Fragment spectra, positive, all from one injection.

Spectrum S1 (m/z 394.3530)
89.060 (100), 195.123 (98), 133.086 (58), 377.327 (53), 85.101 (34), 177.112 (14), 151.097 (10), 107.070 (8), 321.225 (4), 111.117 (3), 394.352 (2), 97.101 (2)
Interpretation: Likely formula C21H44O5 ([M+NH4]+, ion C21H48NO5+). It comes off at 11.0 min.
Annotated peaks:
- 85.101 = C6H13+
- 107.070 = C4H11O3+
- 151.097 = C6H15O4+
- 195.123 = C8H19O5+
- 377.327 = C21H45O5+ (loss of NH3)
- 394.352 = C21H48NO5+ precursor
Chance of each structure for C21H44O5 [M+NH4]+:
- 2-[2-[2-(2-tridecoxyethoxy)ethoxy]ethoxy]ethanol, CCCCCCCCCCCCCOCCOCCOCCOCCO (0.13)
- 2-[2-[2-(2-tridecan-7-yloxyethoxy)ethoxy]ethoxy]ethanol, CCCCCCC(CCCCCC)OCCOCCOCCOCCO (0.06)
- CCCCCCCCCCCC(C)OCCOCCOCCOCCO (in silico) (0.04)
- not listed (0.77)

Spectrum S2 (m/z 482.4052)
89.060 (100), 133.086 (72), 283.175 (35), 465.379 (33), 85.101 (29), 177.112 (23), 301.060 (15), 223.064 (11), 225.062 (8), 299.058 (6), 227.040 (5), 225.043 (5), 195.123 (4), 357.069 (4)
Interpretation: Likely formula C25H52O7 ([M+NH4]+, ion C25H56NO7+). It comes off at 11.0 min.
Annotated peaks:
- 85.101 = C6H13+
- 195.123 = C8H19O5+
- 283.175 = C12H27O7+
- 465.379 = C25H53O7+ (loss of NH3)
Chance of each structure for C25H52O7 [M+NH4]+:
- CCCCCCCCCCCCCOCCOCCOCCOCCOCCOCCO (0.30)
- CC(C)CCCCCCCCCCOCCOCCOCCOCCOCCOCCO (0.09)
- not listed (0.61)

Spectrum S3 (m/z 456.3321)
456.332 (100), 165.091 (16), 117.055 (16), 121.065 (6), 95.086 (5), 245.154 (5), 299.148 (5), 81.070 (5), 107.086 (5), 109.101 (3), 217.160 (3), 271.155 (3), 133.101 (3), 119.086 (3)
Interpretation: Ion formula probably C25H46NO6+. It comes off at 10.9 min.
Annotated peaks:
- 81.070 = C6H9+
- 95.086 = C7H11+
- 107.086 = C8H11+
- 109.101 = C8H13+
- 117.055 = C5H9O3+
- 119.086 = C9H11+
- 121.065 = C8H9O+
- 133.101 = C10H13+
- 165.091 = C10H13O2+
- 217.160 = C15H21O+
- 245.154 = C16H21O2+
- 271.155 = C14H23O5+
- 299.148 = C15H23O6+
- 456.332 = C25H46NO6+ precursor

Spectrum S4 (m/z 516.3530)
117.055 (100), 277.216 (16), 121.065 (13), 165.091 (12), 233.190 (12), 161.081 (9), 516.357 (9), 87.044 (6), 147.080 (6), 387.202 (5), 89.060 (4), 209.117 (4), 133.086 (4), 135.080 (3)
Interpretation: Likely formula C27H46O8 ([M+NH4]+, ion C27H50NO8+). It comes off at 10.9 min.
Annotated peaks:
- 87.044 = C4H7O2+
- 117.055 = C5H9O3+
- 121.065 = C8H9O+
- 147.080 = C10H11O+
- 161.081 = C7H13O4+
- 165.091 = C10H13O2+
- 209.117 = C12H17O3+
- 233.190 = C16H25O+
- 277.216 = C18H29O2+
- 387.202 = C19H31O8+
- 516.357 = C27H50NO8+ precursor
Chance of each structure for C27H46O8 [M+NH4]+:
- COC(=O)COCCOCCOCCOCCOCCOc1ccc(C(C)(C)CC(C)(C)C)cc1 (in silico) (0.23)
- not listed (0.77)

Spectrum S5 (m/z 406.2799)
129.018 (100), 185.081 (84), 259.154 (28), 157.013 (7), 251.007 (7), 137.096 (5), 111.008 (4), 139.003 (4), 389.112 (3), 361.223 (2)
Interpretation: Likely formula C20H36O7 ([M+NH4]+, ion C20H40NO7+). Class: Carboxylic acids and derivatives. It comes off at 10.6 min.
Annotated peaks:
- 129.018 = C5H5O4+
- 137.096 = C9H13O+
- 157.013 = C6H5O5+
- 185.081 = C9H13O4+
- 259.154 = C13H23O5+
Chance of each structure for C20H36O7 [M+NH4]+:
- CCCCCCOC(=O)C(O)(CC(=O)OCCCC)CC(=O)OCCCC (0.28)
- CCCCCCOC(=O)CC(O)(CC(=O)OCCCC)C(=O)OCCCC (in silico) (0.15)
- tributyl 2-ethoxypropane-1,2,3-tricarboxylate, CCCCOC(=O)CC(CC(=O)OCCCC)(OCC)C(=O)OCCCC (0.04)
- not listed (0.53)

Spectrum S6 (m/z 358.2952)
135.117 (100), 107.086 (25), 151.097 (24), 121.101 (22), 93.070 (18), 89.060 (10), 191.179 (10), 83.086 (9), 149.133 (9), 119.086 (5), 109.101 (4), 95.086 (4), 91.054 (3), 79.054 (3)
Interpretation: The ion is C20H40NO4+. It comes off at 10.7 min.
Annotated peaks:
- 83.086 = C6H11+
- 93.070 = C7H9+
- 107.086 = C8H11+
- 109.101 = C8H13+
- 119.086 = C9H11+
- 121.101 = C9H13+
- 135.117 = C10H15+
- 149.133 = C11H17+
- 151.097 = C6H15O4+
- 191.179 = C14H23+

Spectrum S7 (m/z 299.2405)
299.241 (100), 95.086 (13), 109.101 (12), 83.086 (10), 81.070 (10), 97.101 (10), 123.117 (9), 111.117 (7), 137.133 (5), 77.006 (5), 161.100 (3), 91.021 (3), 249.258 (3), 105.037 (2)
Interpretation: Likely formula C18H34OS ([M+H]+, ion C18H35OS+). It comes off at 11.1 min.
Annotated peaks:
- 77.006 = C2H5OS+
- 81.070 = C6H9+
- 83.086 = C6H11+
- 91.021 = C3H7OS+
- 95.086 = C7H11+
- 97.101 = C7H13+
- 105.037 = C4H9OS+
- 109.101 = C8H13+
- 111.117 = C8H15+
- 123.117 = C9H15+
- 137.133 = C10H17+
- 161.100 = C8H17OS+
- 249.258 = C18H33+ (loss of H2OS)
- 299.241 = C18H35OS+ precursor

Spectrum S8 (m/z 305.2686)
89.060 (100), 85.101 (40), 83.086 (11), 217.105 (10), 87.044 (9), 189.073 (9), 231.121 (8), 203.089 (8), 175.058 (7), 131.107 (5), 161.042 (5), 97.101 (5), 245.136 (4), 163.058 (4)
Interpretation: Likely formula C17H36O4 ([M+H]+, ion C17H37O4+). Class: Organooxygen compounds. It comes off at 10.7 min.
Annotated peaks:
- 83.086 = C6H11+
- 85.101 = C6H13+
- 87.044 = C4H7O2+
- 97.101 = C7H13+
- 131.107 = C7H15O2+
Chance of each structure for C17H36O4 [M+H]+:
- CCCCCCCCCCOCCOCCOCC(C)O (in silico) (0.17)
- CCCCCCCCCCOCCOCCOCCCO (in silico) (0.03)
- not listed (0.80)

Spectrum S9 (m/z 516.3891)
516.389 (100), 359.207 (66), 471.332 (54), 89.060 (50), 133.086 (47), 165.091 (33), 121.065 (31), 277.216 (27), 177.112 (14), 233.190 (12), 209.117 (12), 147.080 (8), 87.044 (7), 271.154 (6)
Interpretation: Likely formula C28H50O7 ([M+NH4]+, ion C28H54NO7+). It comes off at 10.6 min.
Annotated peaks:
- 87.044 = C4H7O2+
- 121.065 = C8H9O+
- 147.080 = C10H11O+
- 165.091 = C10H13O2+
- 209.117 = C12H17O3+
- 233.190 = C16H25O+
- 271.154 = C14H23O5+
- 277.216 = C18H29O2+
- 359.207 = C18H31O7+
- 471.332 = C26H47O7+ (loss of C2H7N)
- 516.389 = C28H54NO7+ precursor

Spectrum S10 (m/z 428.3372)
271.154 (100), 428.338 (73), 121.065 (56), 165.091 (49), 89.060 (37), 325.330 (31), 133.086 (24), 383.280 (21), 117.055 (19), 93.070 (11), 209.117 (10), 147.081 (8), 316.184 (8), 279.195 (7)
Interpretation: Likely formula C24H42O5 ([M+NH4]+, ion C24H46NO5+). It comes off at 10.6 min.
Annotated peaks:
- 93.070 = C7H9+
- 117.055 = C5H9O3+
- 121.065 = C8H9O+
- 147.081 = C10H11O+
- 165.091 = C10H13O2+
- 209.117 = C12H17O3+
- 271.154 = C14H23O5+
- 383.280 = C22H39O5+ (loss of C2H7N)
- 428.338 = C24H46NO5+ precursor
Chance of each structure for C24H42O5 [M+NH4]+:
- CCOCCOCCOCCOCCOc1ccc(C(C)(C)CC(C)(C)C)cc1 (0.30)
- not listed (0.70)

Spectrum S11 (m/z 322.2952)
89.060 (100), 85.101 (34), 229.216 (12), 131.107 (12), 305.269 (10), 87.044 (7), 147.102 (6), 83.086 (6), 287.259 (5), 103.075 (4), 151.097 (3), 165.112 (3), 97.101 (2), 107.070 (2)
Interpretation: Likely formula C17H36O4 ([M+NH4]+, ion C17H40NO4+). It comes off at 10.7 min.
Annotated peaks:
- 83.086 = C6H11+
- 85.101 = C6H13+
- 87.044 = C4H7O2+
- 131.107 = C7H15O2+
- 147.102 = C7H15O3+
- 229.216 = C14H29O2+ (loss of C3H11NO2)
- 287.259 = C17H35O3+ (loss of H2O + NH3)
- 305.269 = C17H37O4+ (loss of NH3)
Chance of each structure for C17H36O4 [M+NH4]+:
- CCCCCCCCCCOCCOCCOCC(C)O (in silico) (0.16)
- not listed (0.84)

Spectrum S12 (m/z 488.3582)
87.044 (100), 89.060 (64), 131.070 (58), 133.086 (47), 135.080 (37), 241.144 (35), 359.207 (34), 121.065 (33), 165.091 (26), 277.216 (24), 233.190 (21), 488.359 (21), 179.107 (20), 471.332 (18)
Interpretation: The ion is C26H50NO7+. It comes off at 10.9 min.
Annotated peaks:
- 87.044 = C4H7O2+
- 121.065 = C8H9O+
- 131.070 = C6H11O3+
- 135.080 = C9H11O+
- 165.091 = C10H13O2+
- 179.107 = C11H15O2+
- 233.190 = C16H25O+
- 241.144 = C13H21O4+
- 359.207 = C18H31O7+
- 471.332 = C26H47O7+ (loss of NH3)
- 488.359 = C26H50NO7+ precursor

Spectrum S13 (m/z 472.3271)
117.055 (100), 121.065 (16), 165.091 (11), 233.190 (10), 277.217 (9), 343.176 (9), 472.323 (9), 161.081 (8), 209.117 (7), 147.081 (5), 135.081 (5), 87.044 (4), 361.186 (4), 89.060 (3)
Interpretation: Likely formula C25H42O7 ([M+NH4]+, ion C25H46NO7+). It comes off at 11.0 min.
Annotated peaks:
- 117.055 = C5H9O3+
- 121.065 = C8H9O+
- 135.081 = C9H11O+
- 147.081 = C10H11O+
- 161.081 = C7H13O4+
- 165.091 = C10H13O2+
- 209.117 = C12H17O3+
- 233.190 = C16H25O+
- 277.217 = C18H29O2+
- 343.176 = C17H27O7+
- 472.323 = C25H46NO7+ precursor
Chance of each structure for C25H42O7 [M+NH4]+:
- COC(=O)COCCOCCOCCOCCOc1ccc(C(C)(C)CC(C)(C)C)cc1 (in silico) (0.21)
- CCCCCCCCc1ccc(OCCOCCOCCOCCOCC(=O)OC)cc1 (0.04)
- not listed (0.75)

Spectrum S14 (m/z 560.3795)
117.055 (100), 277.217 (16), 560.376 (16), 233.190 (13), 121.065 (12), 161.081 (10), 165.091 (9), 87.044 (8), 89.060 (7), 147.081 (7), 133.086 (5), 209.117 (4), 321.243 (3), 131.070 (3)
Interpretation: Likely formula C29H50O9 ([M+NH4]+, ion C29H54NO9+). It comes off at 10.9 min.
Annotated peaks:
- 87.044 = C4H7O2+
- 89.060 = C4H9O2+
- 117.055 = C5H9O3+
- 121.065 = C8H9O+
- 133.086 = C6H13O3+
- 147.081 = C10H11O+
- 161.081 = C7H13O4+
- 165.091 = C10H13O2+
- 233.190 = C16H25O+
- 277.217 = C18H29O2+
- 560.376 = C29H54NO9+ precursor
Chance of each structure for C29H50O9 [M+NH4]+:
- COC(=O)COCCOCCOCCOCCOCCOCCOc1ccc(C(C)(C)CC(C)(C)C)cc1 (in silico) (0.22)
- CCCCCCCCc1ccc(OCCOCCOCCOCCOCCOCCOCC(=O)OC)cc1 (0.04)
- not listed (0.74)

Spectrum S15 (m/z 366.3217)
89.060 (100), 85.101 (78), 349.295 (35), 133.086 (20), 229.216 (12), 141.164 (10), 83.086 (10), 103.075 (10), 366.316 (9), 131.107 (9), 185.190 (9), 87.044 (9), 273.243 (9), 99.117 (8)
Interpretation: Likely formula C19H40O5 ([M+NH4]+, ion C19H44NO5+). It comes off at 10.7 min.
Annotated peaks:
- 83.086 = C6H11+
- 85.101 = C6H13+
- 87.044 = C4H7O2+
- 99.117 = C7H15+
- 103.075 = C5H11O2+
- 131.107 = C7H15O2+
- 141.164 = C10H21+
- 185.190 = C12H25O+
- 273.243 = C16H33O3+ (loss of C3H11NO2)
- 349.295 = C19H41O5+ (loss of NH3)

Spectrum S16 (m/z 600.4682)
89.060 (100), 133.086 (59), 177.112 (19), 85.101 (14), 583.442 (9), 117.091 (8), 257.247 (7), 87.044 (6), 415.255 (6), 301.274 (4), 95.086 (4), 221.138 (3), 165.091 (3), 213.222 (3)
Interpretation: Likely formula C30H62O10 ([M+NH4]+, ion C30H66NO10+). Class: Organooxygen compounds. It comes off at 11.0 min.
Annotated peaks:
- 85.101 = C6H13+
- 87.044 = C4H7O2+
- 89.060 = C4H9O2+
- 117.091 = C6H13O2+
- 133.086 = C6H13O3+
- 177.112 = C8H17O4+
- 257.247 = C16H33O2+
- 301.274 = C18H37O3+
- 415.255 = C18H39O10+
- 583.442 = C30H63O10+ (loss of NH3)
Chance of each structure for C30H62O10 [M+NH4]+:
- CCCCCCCCCCOCC(C)OCC(C)OCCOCCOCCOCCOCCOCCOCCO (0.51)
- Polidocanol, CCCCCCCCCCCCOCCOCCOCCOCCOCCOCCOCCOCCOCCO (0.03)
- not listed (0.46)

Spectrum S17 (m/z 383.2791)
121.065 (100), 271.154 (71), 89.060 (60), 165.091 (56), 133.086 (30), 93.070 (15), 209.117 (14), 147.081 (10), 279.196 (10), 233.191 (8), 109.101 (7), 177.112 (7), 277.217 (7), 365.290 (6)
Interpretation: The ion is C22H39O5+. Class: Benzene and substituted derivatives. Possibly formed in the source. It comes off at 10.6 min.
Annotated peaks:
- 93.070 = C7H9+
- 109.101 = C8H13+
- 121.065 = C8H9O+
- 147.081 = C10H11O+
- 165.091 = C10H13O2+
- 209.117 = C12H17O3+
- 233.191 = C16H25O+
- 271.154 = C14H23O5+
- 277.217 = C18H29O2+
- 279.196 = C17H27O3+

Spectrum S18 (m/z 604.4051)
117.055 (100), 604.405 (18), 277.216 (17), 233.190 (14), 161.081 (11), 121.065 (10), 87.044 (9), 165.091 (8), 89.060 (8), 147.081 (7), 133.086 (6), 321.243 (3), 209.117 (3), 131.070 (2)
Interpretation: Likely formula C31H54O10 ([M+NH4]+, ion C31H58NO10+). It comes off at 10.9 min.
Annotated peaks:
- 87.044 = C4H7O2+
- 89.060 = C4H9O2+
- 117.055 = C5H9O3+
- 121.065 = C8H9O+
- 133.086 = C6H13O3+
- 147.081 = C10H11O+
- 161.081 = C7H13O4+
- 165.091 = C10H13O2+
- 233.190 = C16H25O+
- 277.216 = C18H29O2+
- 604.405 = C31H58NO10+ precursor
Chance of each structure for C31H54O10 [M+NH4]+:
- COC(=O)COCCOCCOCCOCCOCCOCCOCCOc1ccc(C(C)(C)CC(C)(C)C)cc1 (in silico) (0.17)
- CCCCCCCCc1ccc(OCCOCCOCCOCCOCCOCCOCCOCC(=O)OC)cc1 (0.10)
- not listed (0.73)

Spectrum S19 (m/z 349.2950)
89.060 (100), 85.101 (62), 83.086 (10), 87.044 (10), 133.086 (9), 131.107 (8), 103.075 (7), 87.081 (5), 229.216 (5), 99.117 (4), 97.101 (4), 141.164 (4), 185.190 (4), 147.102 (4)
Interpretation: The ion is C19H41O5+. It comes off at 10.7 min.
Annotated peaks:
- 83.086 = C6H11+
- 85.101 = C6H13+
- 87.044 = C4H7O2+
- 87.081 = C5H11O+
- 97.101 = C7H13+
- 99.117 = C7H15+
- 103.075 = C5H11O2+
- 131.107 = C7H15O2+
- 229.216 = C14H29O2+

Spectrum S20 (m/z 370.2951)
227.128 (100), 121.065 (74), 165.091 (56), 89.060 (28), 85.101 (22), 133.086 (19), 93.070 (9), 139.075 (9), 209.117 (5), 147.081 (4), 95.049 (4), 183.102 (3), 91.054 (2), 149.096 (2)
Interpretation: Likely formula C21H36O4 ([M+NH4]+, ion C21H40NO4+). Class: Phenol ethers. It comes off at 10.8 min.
Annotated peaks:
- 85.101 = C6H13+
- 93.070 = C7H9+
- 121.065 = C8H9O+
- 139.075 = C8H11O2+
- 147.081 = C10H11O+
- 165.091 = C10H13O2+
- 227.128 = C12H19O4+
Chance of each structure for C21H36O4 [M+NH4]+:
- CCCCCCC(C)(C)c1ccc(OCCOCCOCCO)cc1 (0.29)
- not listed (0.71)

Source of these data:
Source given for the study: environmental samples
MS platform: Q Exactive
Study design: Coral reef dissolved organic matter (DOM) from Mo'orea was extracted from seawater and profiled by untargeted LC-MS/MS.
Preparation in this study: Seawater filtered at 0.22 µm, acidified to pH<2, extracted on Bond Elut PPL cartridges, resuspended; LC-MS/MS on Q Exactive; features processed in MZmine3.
Method: Q Exactive LC-MS/MS, PPL extract
Material: seawater DOM (PPL extract)
Setting: coral reef, Mo'orea
Project: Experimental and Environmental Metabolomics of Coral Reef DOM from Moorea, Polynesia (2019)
